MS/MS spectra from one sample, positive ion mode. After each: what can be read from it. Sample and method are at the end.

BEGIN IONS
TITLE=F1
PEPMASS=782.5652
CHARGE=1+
57.0704 4 C4H9+
83.0859 4 C6H11+
86.0965 43 C5H12N+
95.0853 5 C7H11+
146.9818 78 C2H5NaO4P+
184.0733 100
577.5173 10
598.5568 4
599.4981 15
600.5034 4
723.4961 6 C39H73NaO8P+ (C3H9N lost)
775.0696 4
782.5719 5 precursor
END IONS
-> Composition C42H82NNaO8P+; not identified further. Likely class: Glycerophospholipids. (p = 0.95). It comes off at 9.1 min.

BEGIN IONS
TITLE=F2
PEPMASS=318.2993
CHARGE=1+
52.9311 2
56.0501 3 C3H6N+
57.0703 6 C4H9+
61.0625 3
74.0603 6 C3H8NO+
88.0756 7 C4H10NO+
113.0595 6 C6H9O2+
122.0815 3 C4H12NO3+
234.7683 3
270.2789 36 C17H36NO+ (CH4O2 lost)
272.9044 4
300.2907 4 C18H38NO2+ (H2O lost)
318.3000 100 precursor
END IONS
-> Composition C18H40NO3+; not identified further. Likely class: Organonitrogen compounds. (p = 0.96). It comes off at 6.7 min.
Structure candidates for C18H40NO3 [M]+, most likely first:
CCCCCCCCCCCCCC[N+](O)(CCO)CCO (in silico) 0.15
CCCCCCCCCCCCCC[N+](CO)(CO)CCO (in silico) 0.05
not listed 0.80

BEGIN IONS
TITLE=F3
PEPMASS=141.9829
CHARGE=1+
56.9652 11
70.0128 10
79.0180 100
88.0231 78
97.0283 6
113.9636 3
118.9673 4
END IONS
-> Unknown. It comes off at 7.0 min.

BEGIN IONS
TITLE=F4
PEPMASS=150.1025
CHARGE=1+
67.9352 3
69.0451 16 C3H5N2+ (C5H7N lost)
81.0447 3 C4H5N2+ (C4H7N lost)
83.0605 9 C4H7N2+ (C4H5N lost)
87.0040 17
109.0760 30 C6H9N2+ (C2H3N lost)
110.0601 8
110.0712 8 C5H8N3+ (C3H4 lost)
110.0839 24
122.0966 14
123.0918 8 C7H11N2+ (HCN lost)
133.0759 20 C8H9N2+ (NH3 lost)
134.0712 13 C7H8N3+ (CH4 lost)
150.1025 100 precursor
END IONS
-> Composition C8H12N3+; not identified further. (p = 1.00). It comes off at 9.5 min.

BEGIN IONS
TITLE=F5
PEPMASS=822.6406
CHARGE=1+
86.0966 19 C5H12N+
146.9819 15
184.0731 100 C5H15NO4P+
END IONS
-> Likely formula C48H88NO7P ([M+H]+, ion C48H89NO7P+). Likely class: Glycerophospholipids. (p = 0.98). It comes off at 8.9 min.

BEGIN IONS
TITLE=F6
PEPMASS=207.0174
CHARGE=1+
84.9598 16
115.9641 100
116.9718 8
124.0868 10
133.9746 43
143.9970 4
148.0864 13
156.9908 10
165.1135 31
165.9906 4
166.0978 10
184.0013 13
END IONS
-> Unassigned. It comes off at 9.6 min.

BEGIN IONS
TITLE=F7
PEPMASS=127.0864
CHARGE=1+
58.0657 15 C3H8N+ (C3H3NO lost)
59.0608 66 C2H7N2+ (C4H4O lost)
60.0449 7 C2H6NO+ (C4H5N lost)
68.0499 12 C4H6N+ (C2H5NO lost)
69.0337 23 C4H5O+ (C2H6N2 lost)
82.0654 7 C5H8N+ (CH3NO lost)
84.0555 5
85.0398 30 C3H5N2O+ (C3H6 lost)
85.0761 67 C4H9N2+ (C2H2O lost)
86.0601 15 C4H8NO+ (C2H3N lost)
99.0918 5 C5H11N2+ (CO lost)
109.0761 7 C6H9N2+ (H2O lost)
110.0600 12 C6H8NO+ (NH3 lost)
127.0867 100 precursor
END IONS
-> Likely formula C6H10N2O ([M+H]+, ion C6H11N2O+). (p = 0.90). It comes off at 9.2 min.
Structure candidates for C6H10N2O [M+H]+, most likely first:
2,4-dimethyl-4,5-dihydro-1H-pyrimidin-6-one, CC1=NC(C)CC(=O)N1 0.45
2-methyl-1,4,5,6-tetrahydro-1,3-diazepin-7-one, CC1=NCCCC(=O)N1 0.06
not listed 0.49

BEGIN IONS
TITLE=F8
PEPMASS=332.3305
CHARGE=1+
58.0655 15 C3H8N+
91.0542 46 C7H7+
149.0598 11
214.0681 2
228.0644 2
240.2686 24 C16H34N+ (C7H8 lost)
268.8698 2
285.8521 2
286.8841 2
332.3306 100 precursor
END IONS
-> Benzyl-dimethyl-tetradecylammonium, CCCCCCCCCCCCCC[N+](C)(C)Cc1ccccc1 or a close isomer (C23H42N, [M]+). Likely class: Benzene and substituted derivatives. (p = 0.94). It comes off at 7.7 min.
Structure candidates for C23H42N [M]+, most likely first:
Benzyl-dimethyl-tetradecylammonium, CCCCCCCCCCCCCC[N+](C)(C)Cc1ccccc1 0.94
not listed 0.06

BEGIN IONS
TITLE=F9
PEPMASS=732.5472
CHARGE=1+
57.0339 6 C3H5O+
59.0495 100 C3H7O+
90.0113 3
91.9822 4
117.0909 40 C6H13O2+
175.1334 13 C9H19O3+
184.0734 8
233.1738 5 C12H25O4+
572.2446 4
636.1877 4
END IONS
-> Best structure, with high confidence: PPG (12), CC(O)COC(C)COC(C)COC(C)COC(C)COC(C)COC(C)COC(C)COC(C)COC(C)COC(C)COC(C)CO (C36H74O13, [M+NH4]+). Likely class: Organooxygen compounds. (p = 0.94). It comes off at 7.4 min.
Structure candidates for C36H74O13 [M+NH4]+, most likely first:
PPG (12), CC(O)COC(C)COC(C)COC(C)COC(C)COC(C)COC(C)COC(C)COC(C)COC(C)COC(C)COC(C)CO 0.94
not listed 0.06

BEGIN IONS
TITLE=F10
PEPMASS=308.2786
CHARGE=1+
57.0704 50 C4H9+
71.0858 71 C5H11+
85.1012 64 C6H13+
89.0597 100
90.9765 10
99.1167 6 C7H15+
105.0705 4
107.0704 5 C4H11O3+
133.0859 23
151.0965 94 C6H15O4+
220.9067 36
238.9168 7
257.8774 9
291.2531 28 C16H35O4+ (NH3 lost)
END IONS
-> Likely formula C16H34O4 ([M+NH4]+, ion C16H38NO4+). Likely class: Organooxygen compounds. (p = 0.96). It comes off at 7.5 min.
Structure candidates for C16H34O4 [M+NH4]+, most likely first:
2-[2-(2-decoxyethoxy)ethoxy]ethanol, CCCCCCCCCCOCCOCCOCCO 0.49
2-[2-[2-(8-methylnonoxy)ethoxy]ethoxy]ethanol, CC(C)CCCCCCCOCCOCCOCCO 0.14
2-[2-[2-(3-methylnonoxy)ethoxy]ethoxy]ethanol, CCCCCCC(C)CCOCCOCCOCCO 0.06
2-[2-[2-(7-methylnonoxy)ethoxy]ethoxy]ethanol, CCC(C)CCCCCCOCCOCCOCCO 0.04
not listed 0.27

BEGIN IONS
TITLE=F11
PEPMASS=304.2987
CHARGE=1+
80.0497 16 C5H6N+
90.9767 5
165.8925 2
304.2993 100 precursor
END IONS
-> Composition C21H38N+; not identified further. Likely class: Pyridines and derivatives. (p = 1.00). It comes off at 9.6 min.

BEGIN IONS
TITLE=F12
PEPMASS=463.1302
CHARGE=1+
73.0470 6
91.0573 30 C4H11S+
167.0555 22
223.0637 63
224.0638 6
225.0430 60
227.0223 11
281.0494 6
283.0301 8
285.0091 11
297.0819 6
299.0610 100
300.0612 12
355.0701 15
END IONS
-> Composition C23H22F3N2O3S+; not identified further. (p = 0.99). It comes off at 9.0 min.

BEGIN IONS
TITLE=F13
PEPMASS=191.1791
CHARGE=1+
83.0855 21 C6H11+
93.0699 10 C7H9+ (C7H14 lost)
105.9629 11
107.0855 28 C8H11+ (C6H12 lost)
116.9659 10
119.0856 12 C9H11+ (C5H12 lost)
121.1013 24 C9H13+ (C5H10 lost)
128.0191 29
135.1167 100 C10H15+ (C4H8 lost)
139.9820 19
146.0297 6
149.1327 11 C11H17+ (C3H6 lost)
167.9769 22
191.1793 31 precursor
END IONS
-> Composition C14H23+; not identified further. (p = 0.94). It comes off at 6.8 min.

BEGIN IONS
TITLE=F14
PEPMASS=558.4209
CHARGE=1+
57.0340 6 C3H5O+
59.0495 100 C3H7O+
99.0805 4
115.0750 4 C6H11O2+
117.0909 42 C6H13O2+
170.1546 4
175.1326 18 C9H19O3+
233.1752 4 C12H25O4+
246.8161 3
287.7042 4
END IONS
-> Best structure, with high confidence: PPG (9), CC(O)COC(C)COC(C)COC(C)COC(C)COC(C)COC(C)COC(C)COC(C)CO (C27H56O10, [M+NH4]+). Likely class: Organooxygen compounds. (p = 0.97). It comes off at 6.4 min.
Structure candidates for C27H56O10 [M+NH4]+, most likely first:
PPG (9), CC(O)COC(C)COC(C)COC(C)COC(C)COC(C)COC(C)COC(C)COC(C)CO 0.97
not listed 0.03

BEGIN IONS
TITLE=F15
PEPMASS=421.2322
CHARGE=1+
86.0967 2
141.0886 1
146.9816 35 C2H5NaO4P+
184.0732 4
203.0433 7 C6H13NaO4P+
221.0549 10 C6H15NaO5P+
321.1434 32 C12H27NaO6P+
322.1454 2
421.2324 100 precursor
END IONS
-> Likely formula C18H39O7P ([M+Na]+, ion C18H39NaO7P+). Likely class: Organic phosphoric acids and derivatives. (p = 1.00). It comes off at 8.0 min.
Structure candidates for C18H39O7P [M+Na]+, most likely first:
Tri(butoxyethyl)phosphate, CCCCOCCOP(=O)(OCCOCCCC)OCCOCCCC 0.17
not listed 0.83

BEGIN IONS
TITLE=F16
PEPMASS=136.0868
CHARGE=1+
68.0498 2
69.0451 2
70.9093 2
91.0542 6
95.0604 13 C5H7N2+ (C2H3N lost)
96.0444 2
96.0683 4
108.0806 10
109.0760 47 C6H9N2+ (HCN lost)
119.0599 8 C7H7N2+ (NH3 lost)
136.0868 100 precursor
END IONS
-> Composition C7H10N3+; not identified further. (p = 1.00). It comes off at 9.2 min.

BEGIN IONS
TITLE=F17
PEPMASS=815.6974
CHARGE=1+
86.0963 10 C5H12N+
124.9998 4 C2H6O4P+
184.0732 100 C5H15NO4P+
185.0766 12
186.0775 6
END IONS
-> Lipid: SM 42:1;O2 (C47H95N2O6P, [M+H]+). It comes off at 8.5 min.

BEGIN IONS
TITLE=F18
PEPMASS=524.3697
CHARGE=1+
86.0965 19 C5H12N+
91.9277 3
104.1069 90 C5H14NO+
125.0002 4
184.0732 100 C5H15NO4P+
330.0351 3
524.3693 17 precursor
END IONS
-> Fragments are those of a lysophosphatidylcholine. Mass fits LPC 18:0, C26H54NO7P, as [M+H]+. It comes off at 8.2 min.

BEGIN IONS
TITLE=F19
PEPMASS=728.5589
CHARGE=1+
67.0544 8 C5H7+
69.0701 9 C5H9+
81.0701 13 C6H9+
83.0854 6 C6H11+
91.0789 5
91.9285 5
95.0857 20 C7H11+
109.1012 5 C8H13+
294.3140 9 C20H40N+
307.2979 7 C21H39O+
337.2729 100 C21H37O3+
338.2784 8
392.2925 13
480.4435 7 C30H58NO3+
END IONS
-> Composition C41H79NO7P+; not identified further. Likely class: Glycerophospholipids. (p = 0.99). It comes off at 9.2 min.

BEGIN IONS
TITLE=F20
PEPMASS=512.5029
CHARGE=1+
70.0658 5 C4H8N+
83.0144 5
88.0756 7 C4H10NO+
90.9764 6
102.0914 10 C5H12NO+
111.9247 6
125.1510 5
135.9262 7
175.1645 6
215.9360 6
256.2634 85 C16H34NO+
257.2677 6
283.2630 79 C18H35O2+
512.5045 100 precursor
END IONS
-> Composition C32H66NO3+; not identified further. (p = 0.99). It comes off at 9.4 min.

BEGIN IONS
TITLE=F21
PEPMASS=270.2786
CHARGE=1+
55.9670 2
57.0703 15 C4H9+
71.0859 21 C5H11+
158.1537 27 C9H20NO+
270.2786 100 precursor
END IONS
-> Likely formula C17H35NO ([M+H]+, ion C17H36NO+). (p = 0.97). It comes off at 9.3 min.
Structure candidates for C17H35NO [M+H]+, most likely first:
N,N-bis(2-ethylhexyl)formamide, CCCCC(CC)CN(C=O)CC(CC)CCCC 0.28
N,N-dioctylformamide, CCCCCCCCN(C=O)CCCCCCCC 0.06
N-octylnonanamide, CCCCCCCCNC(=O)CCCCCCCC 0.04
not listed 0.62

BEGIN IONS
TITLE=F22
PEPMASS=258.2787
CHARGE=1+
58.0656 33 C3H8N+
69.9193 5
81.0701 7 C6H9+
91.9268 6
156.9560 7
210.1352 6
235.9133 7
240.2680 9 C16H34N+ (H2O lost)
258.2786 100 precursor
END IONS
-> Composition C16H36NO+; not identified further. (p = 0.97). It comes off at 7.0 min.
Structure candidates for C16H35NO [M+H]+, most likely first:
14-(dimethylamino)tetradecan-2-ol, CC(O)CCCCCCCCCCCCN(C)C 0.20
1-(dimethylamino)tetradecan-3-ol, CCCCCCCCCCCC(O)CCN(C)C 0.09
not listed 0.71

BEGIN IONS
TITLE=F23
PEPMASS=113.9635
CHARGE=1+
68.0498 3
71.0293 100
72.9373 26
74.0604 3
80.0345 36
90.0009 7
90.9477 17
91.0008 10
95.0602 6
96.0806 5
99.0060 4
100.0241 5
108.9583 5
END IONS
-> Unknown. It comes off at 6.0 min.

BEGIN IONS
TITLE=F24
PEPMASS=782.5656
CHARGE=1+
56.0505 3
73.9307 4
81.0700 4 C6H9+
86.0963 32 C5H12N+
146.9814 46 C2H5NaO4P+
184.0734 100
275.8196 5
371.0757 4
458.4791 5
682.6118 5
END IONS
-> Composition C42H82NNaO8P+; not identified further. Likely class: Glycerophospholipids. (p = 0.95). It comes off at 8.6 min.

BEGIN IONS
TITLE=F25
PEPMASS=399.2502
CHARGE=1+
55.0547 29 C4H7+
57.0703 71 C4H9+
59.0496 8 C3H7O+
83.0856 34 C6H11+
98.9841 16 H4O4P+
101.0960 48 C6H13O+
125.0003 6 C2H6O4P+
143.0104 15 C2H8O5P+
199.0727 100 C6H16O5P+
200.0764 4
299.1608 35 C12H28O6P+
399.2513 5 precursor
END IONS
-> Composition C18H40O7P+; not identified further. Likely class: Organic phosphoric acids and derivatives. (p = 1.00). It comes off at 8.0 min.

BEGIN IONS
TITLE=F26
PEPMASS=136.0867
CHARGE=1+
54.0316 2
60.9647 2
68.0497 2 C4H6N+ (C3H4N2 lost)
71.0292 2
91.0542 7
94.0651 2 C6H8N+ (CH2N2 lost)
95.0601 13 C5H7N2+ (C2H3N lost)
96.0678 9
108.0808 8
109.0761 35 C6H9N2+ (HCN lost)
116.8716 2
119.0601 3 C7H7N2+ (NH3 lost)
126.9720 2
136.0867 100 precursor
END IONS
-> Composition C7H10N3+; not identified further. (p = 1.00). It comes off at 8.7 min.

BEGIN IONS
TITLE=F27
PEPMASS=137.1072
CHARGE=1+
55.9349 2
95.0604 11 C5H7N2+ (C3H6 lost)
96.0558 3
96.0680 2
96.0805 6 C6H10N+ (C2H3N lost)
97.0758 10 C5H9N2+ (C3H4 lost)
108.0805 4 C7H10N+ (CH3N lost)
109.0760 17 C6H9N2+ (C2H4 lost)
110.0712 3
119.0598 3
120.0554 2
121.0754 2 C7H9N2+ (CH4 lost)
128.9502 2
137.1071 100 precursor
END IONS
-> Composition C8H13N2+; not identified further. (p = 1.00). It comes off at 9.5 min.

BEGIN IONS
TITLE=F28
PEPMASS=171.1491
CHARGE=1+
55.0546 3 C4H7+
59.0608 4 C2H7N2+
72.0446 66 C3H6NO+ (C6H13N lost)
83.0858 8 C6H11+ (C3H8N2O lost)
88.9525 15
89.0709 72 C3H9N2O+ (C6H10 lost)
100.1120 59 C6H14N+ (C3H5NO lost)
112.0759 4 C6H10NO+ (C3H9N lost)
130.0614 3
130.9668 6
148.9435 4
148.9774 25
171.1492 100 precursor
END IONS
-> Likely formula C9H18N2O ([M+H]+, ion C9H19N2O+). (p = 0.91). It comes off at 9.2 min.

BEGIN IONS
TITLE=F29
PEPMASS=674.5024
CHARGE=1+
57.0339 5 C3H5O+
59.0495 100 C3H7O+
115.0752 3
117.0908 36 C6H13O2+
175.1329 14 C9H19O3+
244.8531 3
433.9892 3
END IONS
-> Best structure, with high confidence: PPG (11), CC(O)COC(C)COC(C)COC(C)COC(C)COC(C)COC(C)COC(C)COC(C)COC(C)COC(C)CO (C33H68O12, [M+NH4]+). Likely class: Organooxygen compounds. (p = 0.94). It comes off at 7.1 min.
Structure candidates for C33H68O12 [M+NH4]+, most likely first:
PPG (11), CC(O)COC(C)COC(C)COC(C)COC(C)COC(C)COC(C)COC(C)COC(C)COC(C)COC(C)CO 0.94
not listed 0.06

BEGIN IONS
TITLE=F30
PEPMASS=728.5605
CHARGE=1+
67.0544 8 C5H7+
69.0699 6 C5H9+
81.0700 24 C6H9+
89.0598 6
95.0856 10 C7H11+
97.1004 5 C7H13+
121.1008 8 C9H13+
251.1230 5
294.3130 6 C20H40N+
337.2730 100 C21H37O3+
355.6784 5
392.2936 12
598.6163 7
660.7225 6
END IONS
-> Composition C41H79NO7P+; not identified further. Likely class: Glycerophospholipids. (p = 1.00). It comes off at 8.7 min.

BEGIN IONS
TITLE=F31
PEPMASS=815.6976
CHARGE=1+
86.0965 13 C5H12N+
124.9998 5 C2H6O4P+
184.0733 100 C5H15NO4P+
185.0768 16
186.0778 7
END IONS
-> Level 3: SM 42:1;O2 | C47H95N2O6P | [M+H]+. It comes off at 9.0 min.

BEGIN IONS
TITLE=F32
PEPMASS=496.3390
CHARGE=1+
60.0812 5 C3H10N+
86.0964 18 C5H12N+
104.1069 84 C5H14NO+
124.9997 7 C2H6O4P+
184.0732 100 C5H15NO4P+
478.3292 9 C24H49NO6P+ (H2O lost)
496.3398 16 precursor
END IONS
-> Fragments are those of a lysophosphatidylcholine. Mass fits LPC 16:0, C24H50NO7P, as [M+H]+. It comes off at 7.5 min.

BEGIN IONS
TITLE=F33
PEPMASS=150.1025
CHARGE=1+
67.9352 9
69.0451 17 C3H5N2+ (C5H7N lost)
83.0605 14 C4H7N2+ (C4H5N lost)
87.0041 25
109.0760 30 C6H9N2+ (C2H3N lost)
110.0600 9
110.0714 9 C5H8N3+ (C3H4 lost)
110.0838 24
122.0966 17
123.0913 9 C7H11N2+ (HCN lost)
128.0190 13
133.0763 19 C8H9N2+ (NH3 lost)
134.0708 16 C7H8N3+ (CH4 lost)
150.1024 100 precursor
END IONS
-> Composition C8H12N3+; not identified further. (p = 1.00). It comes off at 8.9 min.

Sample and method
Acquired on: Q Exactive
Preparation in this study: 80% ethanol extraction of NIST SRM 1950 serum; UHPLC on Phenomenex Luna 1.6 um C18 Polar column coupled to Q Exactive Orbitrap.
Sample metadata: run type: pooled QC; method: C18 Polar column, Q Exactive, LC-MS/MS
Title: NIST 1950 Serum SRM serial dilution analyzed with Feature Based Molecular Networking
